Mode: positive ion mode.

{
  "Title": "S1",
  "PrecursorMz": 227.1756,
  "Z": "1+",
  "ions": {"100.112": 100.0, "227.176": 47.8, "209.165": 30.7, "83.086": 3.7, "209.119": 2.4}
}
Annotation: Composition C12H23N2O2+; not identified further. Elutes at 5.4 min.
Peaks:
- 100.112: C6H14N+
- 209.165: C12H21N2O+
- 227.176: precursor

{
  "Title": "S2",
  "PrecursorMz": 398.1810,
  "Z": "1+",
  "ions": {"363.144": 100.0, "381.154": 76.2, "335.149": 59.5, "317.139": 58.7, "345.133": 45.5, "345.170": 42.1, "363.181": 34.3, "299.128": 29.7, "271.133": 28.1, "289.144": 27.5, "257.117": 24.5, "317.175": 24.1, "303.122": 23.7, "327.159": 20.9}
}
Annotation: Ion C19H28NO8+, likely [M+NH4]+ of C19H24O8; structure open. Elutes at 5.5 min.
Peaks:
- 257.117: C16H17O3+
- 271.133: C17H19O3+
- 289.144: C17H21O4+
- 299.128: C18H19O4+
- 303.122: C17H19O5+
- 317.139: C18H21O5+
- 335.149: C18H23O6+
- 345.133: C19H21O6+
- 363.144: C19H23O7+
- 381.154: C19H25O8+

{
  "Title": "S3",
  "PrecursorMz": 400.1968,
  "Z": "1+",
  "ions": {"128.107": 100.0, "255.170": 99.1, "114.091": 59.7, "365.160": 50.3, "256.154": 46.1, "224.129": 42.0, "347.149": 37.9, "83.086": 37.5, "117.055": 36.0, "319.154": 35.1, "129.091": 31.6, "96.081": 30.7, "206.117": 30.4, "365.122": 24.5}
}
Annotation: Composition C19H30NO8+; not identified further. Elutes at 5.4 min.
Peaks:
- 83.086: C6H11+
- 117.055: C5H9O3+
- 129.091: C7H13O2+
- 206.117: C12H16NO2+
- 224.129: C12H18NO3+
- 256.154: C13H22NO4+
- 319.154: C18H23O5+
- 347.149: C19H23O6+
- 365.160: C19H25O7+

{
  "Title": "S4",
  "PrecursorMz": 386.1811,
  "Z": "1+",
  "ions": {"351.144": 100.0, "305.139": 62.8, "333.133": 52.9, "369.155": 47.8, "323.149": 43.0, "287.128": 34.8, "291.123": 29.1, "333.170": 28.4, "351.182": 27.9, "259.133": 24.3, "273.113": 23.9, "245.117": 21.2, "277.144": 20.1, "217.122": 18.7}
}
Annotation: Ion C18H28NO8+, likely [M+NH4]+ of C18H24O8; structure open. Elutes at 5.5 min.
Peaks:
- 217.122: C14H17O2+
- 245.117: C15H17O3+
- 259.133: C16H19O3+
- 273.113: C16H17O4+
- 277.144: C16H21O4+
- 287.128: C17H19O4+
- 291.123: C16H19O5+
- 305.139: C17H21O5+
- 323.149: C17H23O6+
- 333.133: C18H21O6+
- 351.144: C18H23O7+
- 369.155: C18H25O8+

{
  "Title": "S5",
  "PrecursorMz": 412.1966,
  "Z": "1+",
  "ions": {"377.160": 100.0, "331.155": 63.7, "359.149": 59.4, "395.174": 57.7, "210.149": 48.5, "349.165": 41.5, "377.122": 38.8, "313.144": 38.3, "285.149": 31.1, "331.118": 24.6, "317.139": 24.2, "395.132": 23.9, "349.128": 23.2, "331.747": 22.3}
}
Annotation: Composition C20H30NO8+; not identified further. Elutes at 5.5 min.
Peaks:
- 210.149: C12H20NO2+
- 285.149: C18H21O3+
- 313.144: C19H21O4+
- 317.139: C18H21O5+
- 331.118: C18H19O6+
- 331.155: C19H23O5+
- 349.128: C18H21O7+
- 349.165: C19H25O6+
- 359.149: C20H23O6+
- 377.160: C20H25O7+

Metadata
Source given for the study: environmental samples
MS platform: Q Exactive
Setting: coral reef
Material: reef water dissolved organic matter
Dataset: Moorea2021 Diel PearlJam Recharge
Keywords: Coral reefs, DOM
